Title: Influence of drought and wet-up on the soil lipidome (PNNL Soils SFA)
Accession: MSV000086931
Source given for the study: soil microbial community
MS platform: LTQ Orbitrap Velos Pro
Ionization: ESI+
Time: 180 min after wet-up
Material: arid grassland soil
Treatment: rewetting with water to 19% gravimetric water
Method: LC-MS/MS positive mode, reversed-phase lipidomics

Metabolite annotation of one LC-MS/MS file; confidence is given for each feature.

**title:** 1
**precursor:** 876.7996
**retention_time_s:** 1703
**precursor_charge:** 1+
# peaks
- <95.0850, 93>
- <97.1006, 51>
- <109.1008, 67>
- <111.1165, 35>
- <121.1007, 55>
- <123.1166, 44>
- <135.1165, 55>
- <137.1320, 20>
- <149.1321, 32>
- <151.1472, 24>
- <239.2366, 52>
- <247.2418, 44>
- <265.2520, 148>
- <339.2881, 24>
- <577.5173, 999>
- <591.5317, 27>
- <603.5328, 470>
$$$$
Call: Level 3: TG 52:2 | C55H102O6 | [M+NH4]+.
Annotated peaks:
95.0850 C7H11+
97.1006 C7H13+
109.1008 C8H13+
121.1007 C9H13+
123.1166 C9H15+
135.1165 C10H15+
239.2366 C16H31O+
247.2418 C18H31+
265.2520 C18H33O+
577.5173 C37H69O4+
603.5328 C39H71O4+

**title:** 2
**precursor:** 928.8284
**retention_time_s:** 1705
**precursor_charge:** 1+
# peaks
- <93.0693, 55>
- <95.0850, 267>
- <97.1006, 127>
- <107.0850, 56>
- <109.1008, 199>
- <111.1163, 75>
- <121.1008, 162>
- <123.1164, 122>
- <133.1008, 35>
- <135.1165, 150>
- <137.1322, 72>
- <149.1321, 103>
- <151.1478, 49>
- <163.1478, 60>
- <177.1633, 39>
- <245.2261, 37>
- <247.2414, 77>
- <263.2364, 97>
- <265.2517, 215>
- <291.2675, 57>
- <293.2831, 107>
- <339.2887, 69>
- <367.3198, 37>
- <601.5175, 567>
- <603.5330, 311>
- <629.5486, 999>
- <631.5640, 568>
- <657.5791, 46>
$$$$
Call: Lipid: TG 56:4 (C59H106O6, [M+NH4]+).
Annotated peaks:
93.0693 C7H9+
95.0850 C7H11+
97.1006 C7H13+
107.0850 C8H11+
109.1008 C8H13+
111.1163 C8H15+
121.1008 C9H13+
123.1164 C9H15+
135.1165 C10H15+
137.1322 C10H17+
149.1321 C11H17+
151.1478 C11H19+
163.1478 C12H19+
247.2414 C18H31+
263.2364 C18H31O+
265.2517 C18H33O+
291.2675 C20H35O+
293.2831 C20H37O+
339.2887 C21H39O3+
601.5175 C39H69O4+
603.5330 C39H71O4+
629.5486 C41H73O4+
631.5640 C41H75O4+
657.5791 C43H77O4+

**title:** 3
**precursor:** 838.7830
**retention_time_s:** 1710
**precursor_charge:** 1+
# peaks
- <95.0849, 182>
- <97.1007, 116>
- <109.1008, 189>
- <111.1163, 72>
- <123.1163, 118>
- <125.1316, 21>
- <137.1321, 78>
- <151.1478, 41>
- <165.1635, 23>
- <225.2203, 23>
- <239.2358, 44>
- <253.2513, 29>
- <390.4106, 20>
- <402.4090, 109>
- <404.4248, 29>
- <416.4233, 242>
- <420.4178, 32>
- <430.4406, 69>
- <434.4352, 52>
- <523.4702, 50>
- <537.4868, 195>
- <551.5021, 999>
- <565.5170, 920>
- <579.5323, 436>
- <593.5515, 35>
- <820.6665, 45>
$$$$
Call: The ion is C52H104NO6+. Class: Glycerolipids. Confidence 1.00.
Annotated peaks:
95.0849 C7H11+
97.1007 C7H13+
109.1008 C8H13+
111.1163 C8H15+
123.1163 C9H15+
137.1321 C10H17+
151.1478 C11H19+
239.2358 C16H31O+
402.4090 C28H52N+
416.4233 C29H54N+
430.4406 C30H56N+
434.4352 C29H56NO+
523.4702 C33H63O4+
537.4868 C34H65O4+
551.5021 C35H67O4+
565.5170 C36H69O4+
579.5323 C37H71O4+

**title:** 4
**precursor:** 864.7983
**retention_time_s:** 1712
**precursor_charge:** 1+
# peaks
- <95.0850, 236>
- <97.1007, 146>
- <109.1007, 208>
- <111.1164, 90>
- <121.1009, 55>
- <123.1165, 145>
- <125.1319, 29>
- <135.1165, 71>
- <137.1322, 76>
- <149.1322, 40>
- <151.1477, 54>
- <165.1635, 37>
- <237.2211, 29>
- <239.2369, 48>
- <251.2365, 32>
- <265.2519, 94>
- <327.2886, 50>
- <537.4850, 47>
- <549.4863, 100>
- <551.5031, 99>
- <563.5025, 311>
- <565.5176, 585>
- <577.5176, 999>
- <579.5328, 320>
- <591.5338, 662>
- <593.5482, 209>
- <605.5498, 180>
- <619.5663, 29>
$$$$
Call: triacylglycerol; TG 51:1; C54H102O6; [M+NH4]+.
Annotated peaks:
95.0850 C7H11+
97.1007 C7H13+
109.1007 C8H13+
111.1164 C8H15+
121.1009 C9H13+
123.1165 C9H15+
135.1165 C10H15+
137.1322 C10H17+
149.1322 C11H17+
151.1477 C11H19+
239.2369 C16H31O+
265.2519 C18H33O+
327.2886 C20H39O3+
537.4850 C34H65O4+
549.4863 C35H65O4+
551.5031 C35H67O4+
563.5025 C36H67O4+
565.5176 C36H69O4+
577.5176 C37H69O4+
579.5328 C37H71O4+
591.5338 C38H71O4+
593.5482 C38H73O4+
605.5498 C39H73O4+

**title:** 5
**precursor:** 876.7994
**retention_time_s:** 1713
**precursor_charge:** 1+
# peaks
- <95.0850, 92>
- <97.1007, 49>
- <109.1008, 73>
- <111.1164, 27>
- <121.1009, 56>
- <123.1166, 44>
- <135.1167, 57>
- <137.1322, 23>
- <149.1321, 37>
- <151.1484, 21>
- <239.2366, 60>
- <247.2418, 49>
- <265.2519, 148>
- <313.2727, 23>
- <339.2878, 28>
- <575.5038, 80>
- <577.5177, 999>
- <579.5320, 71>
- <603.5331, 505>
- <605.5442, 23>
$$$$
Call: triacylglycerol; TG 52:2; C55H102O6; [M+NH4]+.
Annotated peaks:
95.0850 C7H11+
97.1007 C7H13+
109.1008 C8H13+
121.1009 C9H13+
123.1166 C9H15+
135.1167 C10H15+
239.2366 C16H31O+
247.2418 C18H31+
265.2519 C18H33O+
575.5038 C37H67O4+
577.5177 C37H69O4+
579.5320 C37H71O4+
603.5331 C39H71O4+

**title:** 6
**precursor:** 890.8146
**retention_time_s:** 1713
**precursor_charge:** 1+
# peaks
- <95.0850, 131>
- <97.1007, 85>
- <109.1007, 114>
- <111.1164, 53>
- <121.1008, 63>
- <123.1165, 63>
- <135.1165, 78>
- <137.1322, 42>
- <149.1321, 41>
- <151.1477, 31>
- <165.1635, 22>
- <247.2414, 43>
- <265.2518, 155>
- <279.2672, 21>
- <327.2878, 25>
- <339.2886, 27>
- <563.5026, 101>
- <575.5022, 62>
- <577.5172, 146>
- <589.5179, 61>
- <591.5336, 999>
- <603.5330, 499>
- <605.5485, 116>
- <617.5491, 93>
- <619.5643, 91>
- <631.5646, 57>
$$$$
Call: triacylglycerol; TG 53:2; C56H104O6; [M+NH4]+.
Annotated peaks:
95.0850 C7H11+
97.1007 C7H13+
109.1007 C8H13+
111.1164 C8H15+
121.1008 C9H13+
123.1165 C9H15+
135.1165 C10H15+
137.1322 C10H17+
149.1321 C11H17+
247.2414 C18H31+
265.2518 C18H33O+
563.5026 C36H67O4+
575.5022 C37H67O4+
577.5172 C37H69O4+
589.5179 C38H69O4+
591.5336 C38H71O4+
603.5330 C39H71O4+
605.5485 C39H73O4+
617.5491 C40H73O4+
619.5643 C40H75O4+
631.5646 C41H75O4+

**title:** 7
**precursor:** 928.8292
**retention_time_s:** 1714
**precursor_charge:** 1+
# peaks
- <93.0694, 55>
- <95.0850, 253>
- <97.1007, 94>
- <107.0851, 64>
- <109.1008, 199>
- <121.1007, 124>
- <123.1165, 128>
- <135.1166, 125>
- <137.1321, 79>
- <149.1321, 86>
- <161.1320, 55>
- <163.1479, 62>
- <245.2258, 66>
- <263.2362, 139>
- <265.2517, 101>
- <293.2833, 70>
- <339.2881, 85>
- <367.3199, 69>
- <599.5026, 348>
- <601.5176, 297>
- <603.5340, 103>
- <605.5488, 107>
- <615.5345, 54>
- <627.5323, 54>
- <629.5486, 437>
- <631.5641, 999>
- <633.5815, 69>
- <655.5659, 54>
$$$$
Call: triacylglycerol; TG 56:4; C59H106O6; [M+NH4]+.
Annotated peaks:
93.0694 C7H9+
95.0850 C7H11+
97.1007 C7H13+
107.0851 C8H11+
109.1008 C8H13+
121.1007 C9H13+
123.1165 C9H15+
135.1166 C10H15+
137.1321 C10H17+
149.1321 C11H17+
161.1320 C12H17+
163.1479 C12H19+
245.2258 C18H29+
263.2362 C18H31O+
265.2517 C18H33O+
293.2833 C20H37O+
339.2881 C21H39O3+
367.3199 C23H43O3+
599.5026 C39H67O4+
601.5176 C39H69O4+
603.5340 C39H71O4+
605.5488 C39H73O4+
615.5345 C40H71O4+
627.5323 C41H71O4+
629.5486 C41H73O4+
631.5641 C41H75O4+
633.5815 C41H77O4+
655.5659 C43H75O4+

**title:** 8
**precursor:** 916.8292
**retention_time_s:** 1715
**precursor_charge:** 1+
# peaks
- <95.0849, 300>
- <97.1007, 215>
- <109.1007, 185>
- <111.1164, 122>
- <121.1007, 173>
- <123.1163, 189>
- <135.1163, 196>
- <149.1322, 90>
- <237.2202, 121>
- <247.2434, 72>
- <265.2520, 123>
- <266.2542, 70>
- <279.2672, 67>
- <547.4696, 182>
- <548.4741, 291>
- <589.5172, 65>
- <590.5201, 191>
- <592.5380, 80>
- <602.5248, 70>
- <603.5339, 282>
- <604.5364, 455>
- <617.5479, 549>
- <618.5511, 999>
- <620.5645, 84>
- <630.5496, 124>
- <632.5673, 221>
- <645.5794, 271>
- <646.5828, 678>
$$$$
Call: [M+NH4]+ of TG 55:3, C58H106O6 (rule-based lipid annotation).
Annotated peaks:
95.0849 C7H11+
97.1007 C7H13+
109.1007 C8H13+
111.1164 C8H15+
121.1007 C9H13+
123.1163 C9H15+
135.1163 C10H15+
149.1322 C11H17+
237.2202 C16H29O+
265.2520 C18H33O+
279.2672 C19H35O+
547.4696 C35H63O4+
589.5172 C38H69O4+
603.5339 C39H71O4+
617.5479 C40H73O4+
645.5794 C42H77O4+

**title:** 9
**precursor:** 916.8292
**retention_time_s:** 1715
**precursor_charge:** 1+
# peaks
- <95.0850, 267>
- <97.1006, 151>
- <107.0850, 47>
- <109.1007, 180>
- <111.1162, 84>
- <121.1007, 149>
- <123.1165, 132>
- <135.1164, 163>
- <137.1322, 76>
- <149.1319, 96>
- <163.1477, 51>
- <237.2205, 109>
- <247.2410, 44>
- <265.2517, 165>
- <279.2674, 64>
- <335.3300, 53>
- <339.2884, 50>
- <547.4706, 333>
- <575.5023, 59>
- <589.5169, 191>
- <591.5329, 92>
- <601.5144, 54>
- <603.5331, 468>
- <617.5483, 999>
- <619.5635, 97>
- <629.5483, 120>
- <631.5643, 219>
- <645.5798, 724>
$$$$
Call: Level 3: TG 55:3 | C58H106O6 | [M+NH4]+. Sum composition; the individual chains are not resolved.
Annotated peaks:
95.0850 C7H11+
97.1006 C7H13+
107.0850 C8H11+
109.1007 C8H13+
111.1162 C8H15+
121.1007 C9H13+
123.1165 C9H15+
135.1164 C10H15+
137.1322 C10H17+
149.1319 C11H17+
163.1477 C12H19+
237.2205 C16H29O+
247.2410 C18H31+
265.2517 C18H33O+
279.2674 C19H35O+
335.3300 C23H43O+
339.2884 C21H39O3+
547.4706 C35H63O4+
575.5023 C37H67O4+
589.5169 C38H69O4+
591.5329 C38H71O4+
603.5331 C39H71O4+
617.5483 C40H73O4+
619.5635 C40H75O4+
629.5483 C41H73O4+
631.5643 C41H75O4+
645.5798 C42H77O4+

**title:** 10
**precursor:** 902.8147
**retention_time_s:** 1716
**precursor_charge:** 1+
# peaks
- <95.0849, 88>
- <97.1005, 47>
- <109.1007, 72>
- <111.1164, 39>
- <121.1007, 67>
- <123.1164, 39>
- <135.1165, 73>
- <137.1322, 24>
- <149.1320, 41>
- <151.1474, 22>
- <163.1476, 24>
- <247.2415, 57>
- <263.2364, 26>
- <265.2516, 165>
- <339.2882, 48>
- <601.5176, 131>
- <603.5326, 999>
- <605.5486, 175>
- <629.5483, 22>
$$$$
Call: triacylglycerol; TG 54:3; C57H104O6; [M+NH4]+.
Annotated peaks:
95.0849 C7H11+
97.1005 C7H13+
109.1007 C8H13+
121.1007 C9H13+
135.1165 C10H15+
149.1320 C11H17+
247.2415 C18H31+
265.2516 C18H33O+
339.2882 C21H39O3+
601.5176 C39H69O4+
603.5326 C39H71O4+
605.5486 C39H73O4+

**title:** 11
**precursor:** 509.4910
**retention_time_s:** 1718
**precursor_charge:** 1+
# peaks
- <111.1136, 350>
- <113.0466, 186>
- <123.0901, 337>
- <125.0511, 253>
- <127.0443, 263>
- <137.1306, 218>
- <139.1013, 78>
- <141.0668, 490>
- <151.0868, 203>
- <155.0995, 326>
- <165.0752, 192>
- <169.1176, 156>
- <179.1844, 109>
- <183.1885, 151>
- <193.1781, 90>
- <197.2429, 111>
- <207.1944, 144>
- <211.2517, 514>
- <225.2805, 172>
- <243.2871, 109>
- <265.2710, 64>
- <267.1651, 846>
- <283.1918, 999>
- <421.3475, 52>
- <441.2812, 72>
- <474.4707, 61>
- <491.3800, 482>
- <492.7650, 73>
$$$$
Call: No annotation.

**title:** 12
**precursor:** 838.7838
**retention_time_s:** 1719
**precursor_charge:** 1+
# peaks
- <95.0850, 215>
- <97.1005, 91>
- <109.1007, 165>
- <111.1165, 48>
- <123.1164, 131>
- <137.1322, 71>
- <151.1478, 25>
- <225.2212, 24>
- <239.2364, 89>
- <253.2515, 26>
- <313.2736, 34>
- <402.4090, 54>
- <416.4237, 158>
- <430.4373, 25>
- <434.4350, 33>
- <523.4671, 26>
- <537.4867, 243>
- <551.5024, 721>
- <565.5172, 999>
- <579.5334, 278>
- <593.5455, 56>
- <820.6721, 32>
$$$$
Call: [M+NH4]+ of TG 49:0, C52H100O6 (rule-based lipid annotation).
Annotated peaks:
95.0850 C7H11+
97.1005 C7H13+
109.1007 C8H13+
111.1165 C8H15+
123.1164 C9H15+
137.1322 C10H17+
239.2364 C16H31O+
402.4090 C28H52N+
416.4237 C29H54N+
537.4867 C34H65O4+
551.5024 C35H67O4+
565.5172 C36H69O4+
579.5334 C37H71O4+

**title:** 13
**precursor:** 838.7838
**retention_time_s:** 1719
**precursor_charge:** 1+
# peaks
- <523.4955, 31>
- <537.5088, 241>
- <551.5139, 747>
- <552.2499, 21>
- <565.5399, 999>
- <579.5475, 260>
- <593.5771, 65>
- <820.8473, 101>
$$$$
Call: The ion is C52H104NO6+. Confidence 0.92.

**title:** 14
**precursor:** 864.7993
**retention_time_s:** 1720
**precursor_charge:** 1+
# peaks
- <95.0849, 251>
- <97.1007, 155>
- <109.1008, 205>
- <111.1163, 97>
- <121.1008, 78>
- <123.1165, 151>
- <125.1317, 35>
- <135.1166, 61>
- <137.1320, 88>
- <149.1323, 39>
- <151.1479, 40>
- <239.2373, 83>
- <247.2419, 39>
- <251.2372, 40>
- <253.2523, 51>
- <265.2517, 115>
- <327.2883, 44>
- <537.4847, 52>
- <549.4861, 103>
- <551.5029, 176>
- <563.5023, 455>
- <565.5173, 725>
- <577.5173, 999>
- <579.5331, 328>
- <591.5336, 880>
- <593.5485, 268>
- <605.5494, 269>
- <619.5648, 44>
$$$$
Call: [M+NH4]+ of TG 51:1, C54H102O6 (rule-based lipid annotation).
Annotated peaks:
95.0849 C7H11+
97.1007 C7H13+
109.1008 C8H13+
111.1163 C8H15+
121.1008 C9H13+
123.1165 C9H15+
135.1166 C10H15+
137.1320 C10H17+
239.2373 C16H31O+
253.2523 C17H33O+
265.2517 C18H33O+
327.2883 C20H39O3+
537.4847 C34H65O4+
549.4861 C35H65O4+
551.5029 C35H67O4+
563.5023 C36H67O4+
565.5173 C36H69O4+
577.5173 C37H69O4+
579.5331 C37H71O4+
591.5336 C38H71O4+
593.5485 C38H73O4+
605.5494 C39H73O4+
619.5648 C40H75O4+

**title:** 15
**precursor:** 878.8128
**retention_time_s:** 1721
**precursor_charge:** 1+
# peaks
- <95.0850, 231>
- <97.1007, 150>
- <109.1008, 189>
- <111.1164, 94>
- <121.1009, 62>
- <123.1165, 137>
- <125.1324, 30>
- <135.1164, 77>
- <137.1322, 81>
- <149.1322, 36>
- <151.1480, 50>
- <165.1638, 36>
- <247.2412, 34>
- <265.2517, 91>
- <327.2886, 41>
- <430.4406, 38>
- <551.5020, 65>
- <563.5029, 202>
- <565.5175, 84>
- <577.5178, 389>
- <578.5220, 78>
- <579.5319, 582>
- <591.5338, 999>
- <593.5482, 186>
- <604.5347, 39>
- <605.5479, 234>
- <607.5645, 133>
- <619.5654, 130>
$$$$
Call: [M+NH4]+ of TG 52:1, C55H104O6 (rule-based lipid annotation).
Annotated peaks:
95.0850 C7H11+
97.1007 C7H13+
109.1008 C8H13+
111.1164 C8H15+
121.1009 C9H13+
123.1165 C9H15+
135.1164 C10H15+
137.1322 C10H17+
151.1480 C11H19+
265.2517 C18H33O+
327.2886 C20H39O3+
551.5020 C35H67O4+
563.5029 C36H67O4+
565.5175 C36H69O4+
577.5178 C37H69O4+
579.5319 C37H71O4+
591.5338 C38H71O4+
593.5482 C38H73O4+
605.5479 C39H73O4+
607.5645 C39H75O4+
619.5654 C40H75O4+

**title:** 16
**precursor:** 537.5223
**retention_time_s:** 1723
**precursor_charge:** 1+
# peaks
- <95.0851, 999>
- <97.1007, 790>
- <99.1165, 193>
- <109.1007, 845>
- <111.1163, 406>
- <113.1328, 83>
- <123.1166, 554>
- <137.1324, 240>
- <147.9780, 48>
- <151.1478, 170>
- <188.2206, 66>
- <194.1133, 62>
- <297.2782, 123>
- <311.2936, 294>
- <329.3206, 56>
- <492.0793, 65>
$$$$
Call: Best formula C35H68O3 as [M+H]+; not identified further.
Annotated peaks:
95.0851 C7H11+
97.1007 C7H13+
99.1165 C7H15+
109.1007 C8H13+
111.1163 C8H15+
113.1328 C8H17+
123.1166 C9H15+
137.1324 C10H17+
151.1478 C11H19+
297.2782 C19H37O2+
311.2936 C20H39O2+

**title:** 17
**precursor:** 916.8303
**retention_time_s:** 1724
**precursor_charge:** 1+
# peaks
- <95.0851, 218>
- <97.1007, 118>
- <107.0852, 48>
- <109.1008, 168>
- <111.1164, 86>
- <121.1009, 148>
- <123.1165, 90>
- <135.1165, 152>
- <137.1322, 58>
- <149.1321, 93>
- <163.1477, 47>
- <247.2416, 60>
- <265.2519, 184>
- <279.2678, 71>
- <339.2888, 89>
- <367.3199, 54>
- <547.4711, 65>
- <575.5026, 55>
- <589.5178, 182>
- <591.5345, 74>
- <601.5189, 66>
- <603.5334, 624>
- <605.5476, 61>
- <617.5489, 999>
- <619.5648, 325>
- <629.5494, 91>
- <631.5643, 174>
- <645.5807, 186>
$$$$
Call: triacylglycerol; TG 55:3; C58H106O6; [M+NH4]+. Sum composition; the individual chains are not resolved.
Annotated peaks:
95.0851 C7H11+
97.1007 C7H13+
107.0852 C8H11+
109.1008 C8H13+
111.1164 C8H15+
121.1009 C9H13+
123.1165 C9H15+
135.1165 C10H15+
137.1322 C10H17+
149.1321 C11H17+
163.1477 C12H19+
247.2416 C18H31+
265.2519 C18H33O+
279.2678 C19H35O+
339.2888 C21H39O3+
367.3199 C23H43O3+
547.4711 C35H63O4+
575.5026 C37H67O4+
589.5178 C38H69O4+
591.5345 C38H71O4+
601.5189 C39H69O4+
603.5334 C39H71O4+
605.5476 C39H73O4+
617.5489 C40H73O4+
619.5648 C40H75O4+
629.5494 C41H73O4+
631.5643 C41H75O4+
645.5807 C42H77O4+

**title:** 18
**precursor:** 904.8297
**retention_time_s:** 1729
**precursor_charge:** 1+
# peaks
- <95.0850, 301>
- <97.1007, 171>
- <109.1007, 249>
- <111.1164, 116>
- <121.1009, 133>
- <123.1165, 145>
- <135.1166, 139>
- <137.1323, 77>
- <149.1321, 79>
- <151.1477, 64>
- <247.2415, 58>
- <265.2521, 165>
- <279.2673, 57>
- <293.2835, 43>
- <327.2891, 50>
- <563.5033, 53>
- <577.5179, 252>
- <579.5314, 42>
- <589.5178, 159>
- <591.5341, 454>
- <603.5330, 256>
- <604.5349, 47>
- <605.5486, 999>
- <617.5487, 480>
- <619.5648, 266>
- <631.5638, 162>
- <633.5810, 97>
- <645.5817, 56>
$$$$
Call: Lipid: TG 54:2 (C57H106O6, [M+NH4]+). Only the total of carbons and double bonds is known.
Annotated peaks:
95.0850 C7H11+
97.1007 C7H13+
109.1007 C8H13+
111.1164 C8H15+
121.1009 C9H13+
123.1165 C9H15+
135.1166 C10H15+
137.1323 C10H17+
149.1321 C11H17+
151.1477 C11H19+
247.2415 C18H31+
265.2521 C18H33O+
279.2673 C19H35O+
293.2835 C20H37O+
327.2891 C20H39O3+
563.5033 C36H67O4+
577.5179 C37H69O4+
579.5314 C37H71O4+
589.5178 C38H69O4+
591.5341 C38H71O4+
603.5330 C39H71O4+
605.5486 C39H73O4+
617.5487 C40H73O4+
619.5648 C40H75O4+
631.5638 C41H75O4+
633.5810 C41H77O4+
645.5817 C42H77O4+

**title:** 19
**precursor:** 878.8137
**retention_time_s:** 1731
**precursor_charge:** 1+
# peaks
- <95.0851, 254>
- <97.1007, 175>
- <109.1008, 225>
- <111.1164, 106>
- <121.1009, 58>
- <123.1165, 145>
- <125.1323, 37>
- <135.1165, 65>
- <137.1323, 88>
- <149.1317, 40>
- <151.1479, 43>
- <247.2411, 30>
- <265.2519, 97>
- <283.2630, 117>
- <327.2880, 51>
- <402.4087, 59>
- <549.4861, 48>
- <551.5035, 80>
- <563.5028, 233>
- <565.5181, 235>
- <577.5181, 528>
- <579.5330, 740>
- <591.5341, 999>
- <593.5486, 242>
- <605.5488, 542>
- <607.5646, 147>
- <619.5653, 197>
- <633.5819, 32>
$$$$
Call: [M+NH4]+ of TG 52:1, C55H104O6 (rule-based lipid annotation).
Annotated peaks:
95.0851 C7H11+
97.1007 C7H13+
109.1008 C8H13+
111.1164 C8H15+
121.1009 C9H13+
123.1165 C9H15+
135.1165 C10H15+
137.1323 C10H17+
149.1317 C11H17+
151.1479 C11H19+
265.2519 C18H33O+
283.2630 C18H35O2+
327.2880 C20H39O3+
402.4087 C28H52N+
549.4861 C35H65O4+
551.5035 C35H67O4+
563.5028 C36H67O4+
565.5181 C36H69O4+
577.5181 C37H69O4+
579.5330 C37H71O4+
591.5341 C38H71O4+
593.5486 C38H73O4+
605.5488 C39H73O4+
607.5646 C39H75O4+
619.5653 C40H75O4+

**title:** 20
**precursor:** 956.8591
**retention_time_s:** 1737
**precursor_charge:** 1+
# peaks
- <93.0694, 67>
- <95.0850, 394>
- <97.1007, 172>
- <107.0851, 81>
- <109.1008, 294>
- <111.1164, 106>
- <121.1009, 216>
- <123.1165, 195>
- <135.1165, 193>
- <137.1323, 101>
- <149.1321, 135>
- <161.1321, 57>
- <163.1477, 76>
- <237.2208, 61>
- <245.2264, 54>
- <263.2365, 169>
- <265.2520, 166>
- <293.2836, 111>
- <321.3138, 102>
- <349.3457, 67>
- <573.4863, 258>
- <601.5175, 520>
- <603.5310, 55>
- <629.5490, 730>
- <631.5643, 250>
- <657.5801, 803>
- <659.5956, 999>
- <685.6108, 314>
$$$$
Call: Level 3: TG 58:4 | C61H110O6 | [M+NH4]+.
Annotated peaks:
93.0694 C7H9+
95.0850 C7H11+
97.1007 C7H13+
107.0851 C8H11+
109.1008 C8H13+
111.1164 C8H15+
121.1009 C9H13+
123.1165 C9H15+
135.1165 C10H15+
137.1323 C10H17+
149.1321 C11H17+
161.1321 C12H17+
163.1477 C12H19+
237.2208 C16H29O+
245.2264 C18H29+
263.2365 C18H31O+
265.2520 C18H33O+
293.2836 C20H37O+
321.3138 C22H41O+
349.3457 C24H45O+
573.4863 C37H65O4+
601.5175 C39H69O4+
603.5310 C39H71O4+
629.5490 C41H73O4+
631.5643 C41H75O4+
657.5801 C43H77O4+
659.5956 C43H79O4+
685.6108 C45H81O4+

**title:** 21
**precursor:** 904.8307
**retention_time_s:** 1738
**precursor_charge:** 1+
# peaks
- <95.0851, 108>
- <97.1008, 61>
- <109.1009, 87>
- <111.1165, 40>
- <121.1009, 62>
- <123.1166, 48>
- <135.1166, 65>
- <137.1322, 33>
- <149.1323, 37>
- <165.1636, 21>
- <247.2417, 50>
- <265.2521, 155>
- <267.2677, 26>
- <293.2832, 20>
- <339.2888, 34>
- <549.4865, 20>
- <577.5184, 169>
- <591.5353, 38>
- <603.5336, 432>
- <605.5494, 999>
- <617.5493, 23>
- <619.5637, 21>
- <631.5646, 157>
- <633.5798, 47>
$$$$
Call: Lipid: TG 54:2 (C57H106O6, [M+NH4]+). Sum composition; the individual chains are not resolved.
Annotated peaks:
95.0851 C7H11+
97.1008 C7H13+
109.1009 C8H13+
121.1009 C9H13+
123.1166 C9H15+
135.1166 C10H15+
247.2417 C18H31+
265.2521 C18H33O+
577.5184 C37H69O4+
603.5336 C39H71O4+
605.5494 C39H73O4+
631.5646 C41H75O4+
633.5798 C41H77O4+

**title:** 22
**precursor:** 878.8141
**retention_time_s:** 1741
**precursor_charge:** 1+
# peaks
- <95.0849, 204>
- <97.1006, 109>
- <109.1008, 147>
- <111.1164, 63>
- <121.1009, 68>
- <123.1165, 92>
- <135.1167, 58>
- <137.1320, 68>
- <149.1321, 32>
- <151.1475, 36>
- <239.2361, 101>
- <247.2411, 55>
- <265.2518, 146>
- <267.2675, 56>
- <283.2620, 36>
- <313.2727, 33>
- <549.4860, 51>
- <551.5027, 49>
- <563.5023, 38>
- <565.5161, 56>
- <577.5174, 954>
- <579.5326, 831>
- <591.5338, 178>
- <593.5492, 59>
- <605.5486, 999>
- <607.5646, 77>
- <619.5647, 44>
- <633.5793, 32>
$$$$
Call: Level 3: TG 52:1 | C55H104O6 | [M+NH4]+.
Annotated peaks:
95.0849 C7H11+
97.1006 C7H13+
109.1008 C8H13+
111.1164 C8H15+
121.1009 C9H13+
123.1165 C9H15+
135.1167 C10H15+
137.1320 C10H17+
239.2361 C16H31O+
247.2411 C18H31+
265.2518 C18H33O+
267.2675 C18H35O+
549.4860 C35H65O4+
551.5027 C35H67O4+
565.5161 C36H69O4+
577.5174 C37H69O4+
579.5326 C37H71O4+
591.5338 C38H71O4+
593.5492 C38H73O4+
605.5486 C39H73O4+
607.5646 C39H75O4+
619.5647 C40H75O4+
